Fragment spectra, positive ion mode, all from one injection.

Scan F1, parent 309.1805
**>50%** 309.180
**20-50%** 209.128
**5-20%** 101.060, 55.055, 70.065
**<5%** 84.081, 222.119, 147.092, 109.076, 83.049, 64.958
Ion formula probably C16H25N2O4+. Retention 2.4 min.
Fragment ions: m/z 55.055 C4H7+ | m/z 70.065 C4H8N+ | m/z 83.049 C5H7O+ | m/z 84.081 C5H10N+ | m/z 101.060 C5H9O2+ | m/z 109.076 C6H9N2+ | m/z 147.092 C9H11N2+ | m/z 209.128 C11H17N2O2+ | m/z 309.180 precursor

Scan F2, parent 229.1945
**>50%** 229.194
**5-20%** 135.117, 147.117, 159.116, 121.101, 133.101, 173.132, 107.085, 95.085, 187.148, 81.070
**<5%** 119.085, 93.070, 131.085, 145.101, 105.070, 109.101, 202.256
Composition C17H25+; not identified further. Retention 5.3 min.
Fragment ions: m/z 81.070 C6H9+ | m/z 93.070 C7H9+ | m/z 95.085 C7H11+ | m/z 105.070 C8H9+ | m/z 107.085 C8H11+ | m/z 109.101 C8H13+ | m/z 119.085 C9H11+ | m/z 121.101 C9H13+ | m/z 131.085 C10H11+ | m/z 133.101 C10H13+ | m/z 135.117 C10H15+ | m/z 145.101 C11H13+ | m/z 147.117 C11H15+ | m/z 159.116 C12H15+ | m/z 173.132 C13H17+ | m/z 187.148 C14H19+ | m/z 229.194 precursor

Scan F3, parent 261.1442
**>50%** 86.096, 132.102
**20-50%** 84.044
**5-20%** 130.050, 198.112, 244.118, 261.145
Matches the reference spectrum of gamma-Glutamylleucine. Formula C11H20N2O5, ion [M+H]+, structure OC(=O)C(N)CCC(O)=NC(CC(C)C)C(=O)O. No standard was run, so an isomer is possible. (Carboxylic acids and derivatives). Retention 1.0 min.
Fragment ions: m/z 84.044 C4H6NO+ | m/z 86.096 C5H12N+ | m/z 130.050 C5H8NO3+ | m/z 132.102 C6H14NO2+ | m/z 198.112 C10H16NO3+ | m/z 244.118 C11H18NO5+ | m/z 261.145 precursor

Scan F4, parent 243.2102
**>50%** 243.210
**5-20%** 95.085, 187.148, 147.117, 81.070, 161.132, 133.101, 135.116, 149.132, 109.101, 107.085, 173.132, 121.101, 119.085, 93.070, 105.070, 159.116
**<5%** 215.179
Composition C18H27+; not identified further. Retention 5.3 min.
Fragment ions: m/z 81.070 C6H9+ | m/z 93.070 C7H9+ | m/z 95.085 C7H11+ | m/z 105.070 C8H9+ | m/z 107.085 C8H11+ | m/z 109.101 C8H13+ | m/z 119.085 C9H11+ | m/z 121.101 C9H13+ | m/z 133.101 C10H13+ | m/z 135.116 C10H15+ | m/z 147.117 C11H15+ | m/z 149.132 C11H17+ | m/z 159.116 C12H15+ | m/z 161.132 C12H17+ | m/z 173.132 C13H17+ | m/z 187.148 C14H19+ | m/z 215.179 C16H23+ | m/z 243.210 precursor

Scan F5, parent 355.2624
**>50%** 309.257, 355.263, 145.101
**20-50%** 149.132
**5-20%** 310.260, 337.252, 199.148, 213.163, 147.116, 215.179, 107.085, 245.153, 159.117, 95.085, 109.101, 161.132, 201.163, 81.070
Composition C24H35O2+; not identified further. Likely class: Steroids and steroid derivatives. Possibly formed in the source. Retention 5.4 min.
Fragment ions: m/z 81.070 C6H9+ | m/z 95.085 C7H11+ | m/z 107.085 C8H11+ | m/z 109.101 C8H13+ | m/z 145.101 C11H13+ | m/z 147.116 C11H15+ | m/z 149.132 C11H17+ | m/z 159.117 C12H15+ | m/z 161.132 C12H17+ | m/z 199.148 C15H19+ | m/z 201.163 C15H21+ | m/z 213.163 C16H21+ | m/z 215.179 C16H23+ | m/z 245.153 C16H21O2+ | m/z 309.257 C23H33+ | m/z 337.252 C24H33O+ | m/z 355.263 precursor

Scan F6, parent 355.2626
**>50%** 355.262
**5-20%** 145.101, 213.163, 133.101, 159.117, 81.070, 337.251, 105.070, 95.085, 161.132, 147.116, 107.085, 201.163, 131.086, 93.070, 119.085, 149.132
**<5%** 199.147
Composition C24H35O2+; not identified further. Likely class: Steroids and steroid derivatives. Retention 5.6 min.
Fragment ions: m/z 81.070 C6H9+ | m/z 93.070 C7H9+ | m/z 95.085 C7H11+ | m/z 105.070 C8H9+ | m/z 107.085 C8H11+ | m/z 119.085 C9H11+ | m/z 131.086 C10H11+ | m/z 133.101 C10H13+ | m/z 145.101 C11H13+ | m/z 147.116 C11H15+ | m/z 149.132 C11H17+ | m/z 159.117 C12H15+ | m/z 161.132 C12H17+ | m/z 201.163 C15H21+ | m/z 213.163 C16H21+ | m/z 337.251 C24H33O+ | m/z 355.262 precursor

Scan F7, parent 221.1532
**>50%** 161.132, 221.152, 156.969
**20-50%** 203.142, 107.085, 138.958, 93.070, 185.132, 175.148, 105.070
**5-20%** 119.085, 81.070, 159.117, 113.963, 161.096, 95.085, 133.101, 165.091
C14H21O2+; most likely C14H20O2 as [M+H]+. No structure assigned. Retention 5.4 min.
Fragment ions: m/z 81.070 C6H9+ | m/z 93.070 C7H9+ | m/z 95.085 C7H11+ | m/z 105.070 C8H9+ | m/z 107.085 C8H11+ | m/z 119.085 C9H11+ | m/z 133.101 C10H13+ | m/z 159.117 C12H15+ | m/z 161.096 C11H13O+ | m/z 161.132 C12H17+ | m/z 165.091 C10H13O2+ | m/z 175.148 C13H19+ | m/z 185.132 C14H17+ | m/z 203.142 C14H19O+ | m/z 221.152 precursor
Possible structures for C14H20O2 [M+H]+ (probability): C=C1CCCC2(C)CC3OC(=O)CC3CC12, p=10% | other, p=90%

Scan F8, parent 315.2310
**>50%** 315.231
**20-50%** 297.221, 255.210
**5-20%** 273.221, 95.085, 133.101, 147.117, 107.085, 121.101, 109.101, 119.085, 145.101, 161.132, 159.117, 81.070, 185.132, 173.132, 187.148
Composition C21H31O2+; not identified further. Likely class: Steroids and steroid derivatives. Retention 4.8 min.
Fragment ions: m/z 81.070 C6H9+ | m/z 95.085 C7H11+ | m/z 107.085 C8H11+ | m/z 109.101 C8H13+ | m/z 119.085 C9H11+ | m/z 121.101 C9H13+ | m/z 133.101 C10H13+ | m/z 145.101 C11H13+ | m/z 147.117 C11H15+ | m/z 159.117 C12H15+ | m/z 161.132 C12H17+ | m/z 173.132 C13H17+ | m/z 185.132 C14H17+ | m/z 187.148 C14H19+ | m/z 255.210 C19H27+ | m/z 273.221 C19H29O+ | m/z 297.221 C21H29O+ | m/z 315.231 precursor

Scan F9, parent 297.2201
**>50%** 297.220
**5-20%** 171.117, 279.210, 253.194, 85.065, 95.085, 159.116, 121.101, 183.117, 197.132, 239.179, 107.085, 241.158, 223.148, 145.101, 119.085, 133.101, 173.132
Composition C21H29O+; not identified further. Likely class: Steroids and steroid derivatives. Retention 4.8 min.
Fragment ions: m/z 85.065 C5H9O+ | m/z 95.085 C7H11+ | m/z 107.085 C8H11+ | m/z 119.085 C9H11+ | m/z 121.101 C9H13+ | m/z 133.101 C10H13+ | m/z 145.101 C11H13+ | m/z 159.116 C12H15+ | m/z 171.117 C13H15+ | m/z 173.132 C13H17+ | m/z 183.117 C14H15+ | m/z 197.132 C15H17+ | m/z 223.148 C17H19+ | m/z 239.179 C18H23+ | m/z 241.158 C17H21O+ | m/z 253.194 C19H25+ | m/z 279.210 C21H27+ | m/z 297.220 precursor

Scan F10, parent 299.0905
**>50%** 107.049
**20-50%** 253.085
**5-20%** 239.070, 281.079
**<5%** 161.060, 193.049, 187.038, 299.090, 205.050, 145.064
Composition C17H15O5+; not identified further. Retention 3.5 min.
Fragment ions: m/z 107.049 C7H7O+ | m/z 161.060 C10H9O2+ | m/z 239.070 C15H11O3+ | m/z 253.085 C16H13O3+ | m/z 299.090 precursor

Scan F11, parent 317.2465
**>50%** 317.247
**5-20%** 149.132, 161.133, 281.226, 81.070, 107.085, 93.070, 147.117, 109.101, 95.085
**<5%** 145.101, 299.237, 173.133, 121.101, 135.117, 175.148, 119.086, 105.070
C21H33O2+; most likely C21H32O2 as [M+H]+. No structure assigned. Likely class: Steroids and steroid derivatives. Retention 5.1 min.
Fragment ions: m/z 81.070 C6H9+ | m/z 93.070 C7H9+ | m/z 95.085 C7H11+ | m/z 105.070 C8H9+ | m/z 107.085 C8H11+ | m/z 109.101 C8H13+ | m/z 119.086 C9H11+ | m/z 121.101 C9H13+ | m/z 135.117 C10H15+ | m/z 145.101 C11H13+ | m/z 147.117 C11H15+ | m/z 149.132 C11H17+ | m/z 161.133 C12H17+ | m/z 173.133 C13H17+ | m/z 175.148 C13H19+ | m/z 281.226 C21H29+ | m/z 299.237 C21H31O+ | m/z 317.247 precursor
Possible structures for C21H32O2 [M+H]+ (probability): CC(=O)C1=CCC2C3CCC4CC(O)CCC4(C)C3CCC12C, p=30% | CC(=O)C1CC(=O)C2C3CCC4CCCCC4(C)C3CCC12C, p=4% | other, p=66%

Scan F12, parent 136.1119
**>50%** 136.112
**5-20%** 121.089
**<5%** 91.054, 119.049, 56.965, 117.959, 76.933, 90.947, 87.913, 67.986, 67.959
Composition C9H14N+; not identified further. Retention 1.0 min.
Fragment ions: m/z 91.054 C7H7+ | m/z 121.089 C8H11N+• | m/z 136.112 precursor

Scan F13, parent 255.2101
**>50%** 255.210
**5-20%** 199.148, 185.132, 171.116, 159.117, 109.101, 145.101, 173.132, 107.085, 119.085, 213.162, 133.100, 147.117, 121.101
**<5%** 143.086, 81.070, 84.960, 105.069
Composition C19H27+; not identified further. Possibly formed in the source. Retention 5.1 min.
Fragment ions: m/z 81.070 C6H9+ | m/z 105.069 C8H9+ | m/z 107.085 C8H11+ | m/z 109.101 C8H13+ | m/z 119.085 C9H11+ | m/z 121.101 C9H13+ | m/z 133.100 C10H13+ | m/z 143.086 C11H11+ | m/z 145.101 C11H13+ | m/z 147.117 C11H15+ | m/z 159.117 C12H15+ | m/z 171.116 C13H15+ | m/z 173.132 C13H17+ | m/z 185.132 C14H17+ | m/z 199.148 C15H19+ | m/z 255.210 precursor

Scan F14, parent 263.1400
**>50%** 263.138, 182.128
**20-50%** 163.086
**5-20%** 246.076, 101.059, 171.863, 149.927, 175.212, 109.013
No annotation. Retention 0.7 min.

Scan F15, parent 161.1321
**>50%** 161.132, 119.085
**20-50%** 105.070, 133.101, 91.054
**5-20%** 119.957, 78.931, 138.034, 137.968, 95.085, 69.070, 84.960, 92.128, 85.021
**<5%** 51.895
Composition C12H17+; not identified further. Retention 5.0 min.
Fragment ions: m/z 69.070 C5H9+ | m/z 91.054 C7H7+ | m/z 95.085 C7H11+ | m/z 105.070 C8H9+ | m/z 119.085 C9H11+ | m/z 133.101 C10H13+ | m/z 161.132 precursor
Possible structures for C12H18O [M+H-H2O]+ (probability): CC1(C)C2CC=C(C3(O)CC3)C1C2, p=6% | 2-ethenyl-6-ethylidenebicyclo[2.2.2]octan-2-ol, C=CC1(O)CC2CCC1C(=CC)C2, p=6% | other, p=88%

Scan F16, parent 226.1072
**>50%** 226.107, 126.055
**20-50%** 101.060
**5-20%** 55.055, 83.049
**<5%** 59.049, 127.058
Ion formula probably C11H16NO4+. Retention 0.9 min.
Fragment ions: m/z 55.055 C4H7+ | m/z 59.049 C3H7O+ | m/z 83.049 C5H7O+ | m/z 101.060 C5H9O2+ | m/z 126.055 C6H8NO2+ | m/z 226.107 precursor
Possible structures for C11H15NO4 [M+H]+ (probability): 5-(3-hydroxy-2-methyl-4-oxo-1-pyridinyl)pentanoic acid, Cc1c(O)c(=O)ccn1CCCCC(=O)O, p=35% | other, p=65%

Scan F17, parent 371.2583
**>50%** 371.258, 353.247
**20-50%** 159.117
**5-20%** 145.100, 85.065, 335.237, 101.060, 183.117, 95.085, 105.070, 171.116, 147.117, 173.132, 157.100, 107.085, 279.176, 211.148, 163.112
C24H35O3+; most likely C24H38O5 as [M+H-2H2O]+. No structure assigned. Likely class: Steroids and steroid derivatives. Retention 4.3 min.
Fragment ions: m/z 85.065 C5H9O+ | m/z 95.085 C7H11+ | m/z 101.060 C5H9O2+ | m/z 105.070 C8H9+ | m/z 107.085 C8H11+ | m/z 145.100 C11H13+ | m/z 147.117 C11H15+ | m/z 159.117 C12H15+ | m/z 163.112 C11H15O+ | m/z 171.116 C13H15+ | m/z 173.132 C13H17+ | m/z 183.117 C14H15+ | m/z 211.148 C16H19+ | m/z 335.237 C24H31O+ | m/z 353.247 C24H33O2+ | m/z 371.258 precursor
Possible structures for C24H38O5 [M+H-2H2O]+ (probability): CC(CCC(=O)O)C1CCC2C3C(=CC(O)C12C)C1(C)CCC(O)CC1CC3O, p=12% | CC(CCC(=O)O)C1CCC2C3C(=O)C(O)C4CC(O)CCC4(C)C3CCC12C, p=10% | CC(CCC(=O)O)C1CCC2C3C(O)C=C4CC(O)CCC4(C)C3C(O)CC12C, p=3% | other, p=75%

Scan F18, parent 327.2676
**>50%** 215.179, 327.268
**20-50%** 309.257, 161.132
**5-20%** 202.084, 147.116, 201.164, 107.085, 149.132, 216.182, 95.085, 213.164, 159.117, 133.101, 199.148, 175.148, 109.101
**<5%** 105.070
Composition C23H35O+; not identified further. Likely class: Steroids and steroid derivatives. Retention 5.1 min.
Fragment ions: m/z 95.085 C7H11+ | m/z 105.070 C8H9+ | m/z 107.085 C8H11+ | m/z 109.101 C8H13+ | m/z 133.101 C10H13+ | m/z 147.116 C11H15+ | m/z 149.132 C11H17+ | m/z 159.117 C12H15+ | m/z 161.132 C12H17+ | m/z 175.148 C13H19+ | m/z 199.148 C15H19+ | m/z 201.164 C15H21+ | m/z 213.164 C16H21+ | m/z 215.179 C16H23+ | m/z 309.257 C23H33+ | m/z 327.268 precursor
Possible structures for C23H34O [M+H]+ (probability): C=C1C=CCC23CCC4C(CCC5CC(O)CCC54C)C2CCC13, p=7% | C#CC(C)C1CCC2C3CC=C4CC(O)CCC4(C)C3CCC12C, p=6% | CC1CC(O)CC2CCC3=C4CCC5CCCCC5C4=CCC3C12, p=3% | other, p=84%

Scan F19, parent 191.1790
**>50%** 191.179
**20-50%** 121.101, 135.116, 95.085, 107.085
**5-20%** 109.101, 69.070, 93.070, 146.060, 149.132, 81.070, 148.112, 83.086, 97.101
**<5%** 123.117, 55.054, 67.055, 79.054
Composition C14H23+; not identified further. Retention 5.6 min.
Fragment ions: m/z 55.054 C4H7+ | m/z 67.055 C5H7+ | m/z 69.070 C5H9+ | m/z 81.070 C6H9+ | m/z 83.086 C6H11+ | m/z 93.070 C7H9+ | m/z 95.085 C7H11+ | m/z 97.101 C7H13+ | m/z 107.085 C8H11+ | m/z 109.101 C8H13+ | m/z 121.101 C9H13+ | m/z 123.117 C9H15+ | m/z 135.116 C10H15+ | m/z 149.132 C11H17+ | m/z 191.179 precursor

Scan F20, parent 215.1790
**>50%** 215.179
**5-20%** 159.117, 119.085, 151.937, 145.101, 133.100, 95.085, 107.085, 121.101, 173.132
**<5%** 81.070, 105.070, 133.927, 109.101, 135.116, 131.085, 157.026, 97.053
Composition C16H23+; not identified further. Retention 5.3 min.
Fragment ions: m/z 81.070 C6H9+ | m/z 95.085 C7H11+ | m/z 105.070 C8H9+ | m/z 107.085 C8H11+ | m/z 109.101 C8H13+ | m/z 119.085 C9H11+ | m/z 121.101 C9H13+ | m/z 131.085 C10H11+ | m/z 133.100 C10H13+ | m/z 135.116 C10H15+ | m/z 145.101 C11H13+ | m/z 159.117 C12H15+ | m/z 173.132 C13H17+ | m/z 215.179 precursor

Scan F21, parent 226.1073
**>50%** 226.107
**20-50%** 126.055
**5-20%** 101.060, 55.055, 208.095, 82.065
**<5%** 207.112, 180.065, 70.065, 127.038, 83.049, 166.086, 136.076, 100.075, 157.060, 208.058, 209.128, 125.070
C11H16NO4+; most likely C11H15NO4 as [M+H]+. No structure assigned. Retention 0.6 min.
Fragment ions: m/z 55.055 C4H7+ | m/z 70.065 C4H8N+ | m/z 82.065 C5H8N+ | m/z 83.049 C5H7O+ | m/z 100.075 C5H10NO+ | m/z 101.060 C5H9O2+ | m/z 126.055 C6H8NO2+ | m/z 127.038 C6H7O3+ | m/z 136.076 C8H10NO+ | m/z 166.086 C9H12NO2+ | m/z 180.065 C9H10NO3+ | m/z 226.107 precursor
Possible structures for C11H15NO4 [M+H]+ (probability): 5-(3-hydroxy-2-methyl-4-oxo-1-pyridinyl)pentanoic acid, Cc1c(O)c(=O)ccn1CCCCC(=O)O, p=17% | Cc1cc(O)cc(=O)n1CCCCC(=O)O (in silico), p=6% | other, p=77%

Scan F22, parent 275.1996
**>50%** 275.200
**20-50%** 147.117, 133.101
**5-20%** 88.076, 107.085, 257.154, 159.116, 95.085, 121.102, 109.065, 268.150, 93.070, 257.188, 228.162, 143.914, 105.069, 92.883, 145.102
Composition C18H27O2+; not identified further. Retention 5.4 min.
Fragment ions: m/z 93.070 C7H9+ | m/z 95.085 C7H11+ | m/z 105.069 C8H9+ | m/z 107.085 C8H11+ | m/z 109.065 C7H9O+ | m/z 121.102 C9H13+ | m/z 133.101 C10H13+ | m/z 145.102 C11H13+ | m/z 147.117 C11H15+ | m/z 159.116 C12H15+ | m/z 275.200 precursor
Possible structures for C18H26O2 [M+H]+ (probability): Nandrolone, CC12CCC3C4CCC(=O)C=C4CCC3C1CCC2O, p=43% | CC12CCC3C4CCCC(=O)C4CCC3C1CCC2=O, p=4% | other, p=53%

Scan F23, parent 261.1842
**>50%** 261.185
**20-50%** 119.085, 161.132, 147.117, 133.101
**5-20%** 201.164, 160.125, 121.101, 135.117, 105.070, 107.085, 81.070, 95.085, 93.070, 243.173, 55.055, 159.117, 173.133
Composition C17H25O2+; not identified further. Retention 5.3 min.
Fragment ions: m/z 55.055 C4H7+ | m/z 81.070 C6H9+ | m/z 93.070 C7H9+ | m/z 95.085 C7H11+ | m/z 105.070 C8H9+ | m/z 107.085 C8H11+ | m/z 119.085 C9H11+ | m/z 121.101 C9H13+ | m/z 133.101 C10H13+ | m/z 135.117 C10H15+ | m/z 147.117 C11H15+ | m/z 159.117 C12H15+ | m/z 160.125 C12H16+• | m/z 161.132 C12H17+ | m/z 173.133 C13H17+ | m/z 201.164 C15H21+ | m/z 243.173 C17H23O+ | m/z 261.185 precursor

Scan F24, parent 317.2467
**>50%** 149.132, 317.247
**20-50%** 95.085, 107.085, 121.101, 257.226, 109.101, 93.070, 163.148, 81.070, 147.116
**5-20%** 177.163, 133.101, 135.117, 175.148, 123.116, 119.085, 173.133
Composition C21H33O2+; not identified further. Retention 5.3 min.
Fragment ions: m/z 81.070 C6H9+ | m/z 93.070 C7H9+ | m/z 95.085 C7H11+ | m/z 107.085 C8H11+ | m/z 109.101 C8H13+ | m/z 119.085 C9H11+ | m/z 121.101 C9H13+ | m/z 123.116 C9H15+ | m/z 133.101 C10H13+ | m/z 135.117 C10H15+ | m/z 147.116 C11H15+ | m/z 149.132 C11H17+ | m/z 163.148 C12H19+ | m/z 173.133 C13H17+ | m/z 175.148 C13H19+ | m/z 177.163 C13H21+ | m/z 257.226 C19H29+ | m/z 317.247 precursor

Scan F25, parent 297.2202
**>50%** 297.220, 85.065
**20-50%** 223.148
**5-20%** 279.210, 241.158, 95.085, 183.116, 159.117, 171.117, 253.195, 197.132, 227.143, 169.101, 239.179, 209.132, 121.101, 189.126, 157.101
Composition C21H29O+; not identified further. Likely class: Steroids and steroid derivatives. Retention 5.1 min.
Fragment ions: m/z 85.065 C5H9O+ | m/z 95.085 C7H11+ | m/z 121.101 C9H13+ | m/z 157.101 C12H13+ | m/z 159.117 C12H15+ | m/z 169.101 C13H13+ | m/z 171.117 C13H15+ | m/z 183.116 C14H15+ | m/z 189.126 C13H17O+ | m/z 197.132 C15H17+ | m/z 209.132 C16H17+ | m/z 223.148 C17H19+ | m/z 227.143 C16H19O+ | m/z 239.179 C18H23+ | m/z 241.158 C17H21O+ | m/z 253.195 C19H25+ | m/z 279.210 C21H27+ | m/z 297.220 precursor

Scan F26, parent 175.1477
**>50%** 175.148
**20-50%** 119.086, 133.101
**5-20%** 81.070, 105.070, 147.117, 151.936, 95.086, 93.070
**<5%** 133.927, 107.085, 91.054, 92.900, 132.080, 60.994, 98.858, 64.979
Composition C13H19+; not identified further. Retention 5.4 min.
Fragment ions: m/z 81.070 C6H9+ | m/z 91.054 C7H7+ | m/z 93.070 C7H9+ | m/z 95.086 C7H11+ | m/z 105.070 C8H9+ | m/z 107.085 C8H11+ | m/z 119.086 C9H11+ | m/z 133.101 C10H13+ | m/z 147.117 C11H15+ | m/z 175.148 precursor

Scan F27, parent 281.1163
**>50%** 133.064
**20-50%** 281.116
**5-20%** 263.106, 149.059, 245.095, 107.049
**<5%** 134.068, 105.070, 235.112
Composition C18H17O3+; not identified further. Likely class: Furanoid lignans. Retention 4.3 min.
Fragment ions: m/z 107.049 C7H7O+ | m/z 133.064 C9H9O+ | m/z 149.059 C9H9O2+ | m/z 245.095 C18H13O+ | m/z 263.106 C18H15O2+ | m/z 281.116 precursor
Possible structures for C18H18O4 [M+H-H2O]+ (probability): Enterolactone, O=C1OCC(Cc2cccc(O)c2)C1Cc1cccc(O)c1, p=30% | other, p=70%

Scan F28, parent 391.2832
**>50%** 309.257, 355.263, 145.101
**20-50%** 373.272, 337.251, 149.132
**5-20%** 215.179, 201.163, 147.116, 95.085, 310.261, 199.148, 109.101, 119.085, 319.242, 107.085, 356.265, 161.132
Neutral formula C24H38O4 ([M+H]+); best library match 12-Ketolithocholic acid, SMILES CC(CCC(=O)O)C1CCC2C3CCC4CC(O)CCC4(C)C3CC(=O)C12C. Compound class: Lipids and lipid-like molecules > Steroids and steroid derivatives. Retention 5.4 min.
Fragment ions: m/z 95.085 C7H11+ | m/z 107.085 C8H11+ | m/z 109.101 C8H13+ | m/z 119.085 C9H11+ | m/z 145.101 C11H13+ | m/z 147.116 C11H15+ | m/z 149.132 C11H17+ | m/z 161.132 C12H17+ | m/z 199.148 C15H19+ | m/z 201.163 C15H21+ | m/z 215.179 C16H23+ | m/z 309.257 C23H33+ | m/z 319.242 C24H31+ | m/z 337.251 C24H33O+ | m/z 355.263 C24H35O2+

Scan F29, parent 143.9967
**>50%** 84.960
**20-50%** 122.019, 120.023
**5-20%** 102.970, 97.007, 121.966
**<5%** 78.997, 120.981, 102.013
No annotation. Retention 1.7 min.

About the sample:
Species: Rattus
Instrument: Q Exactive
Preparation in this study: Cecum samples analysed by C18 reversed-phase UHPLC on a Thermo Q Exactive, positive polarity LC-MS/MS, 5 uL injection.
Material: cecum
Method: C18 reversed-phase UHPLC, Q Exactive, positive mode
Data set: SEED - Rat Cecum
Keywords: SEED, CMI, rat, cecum
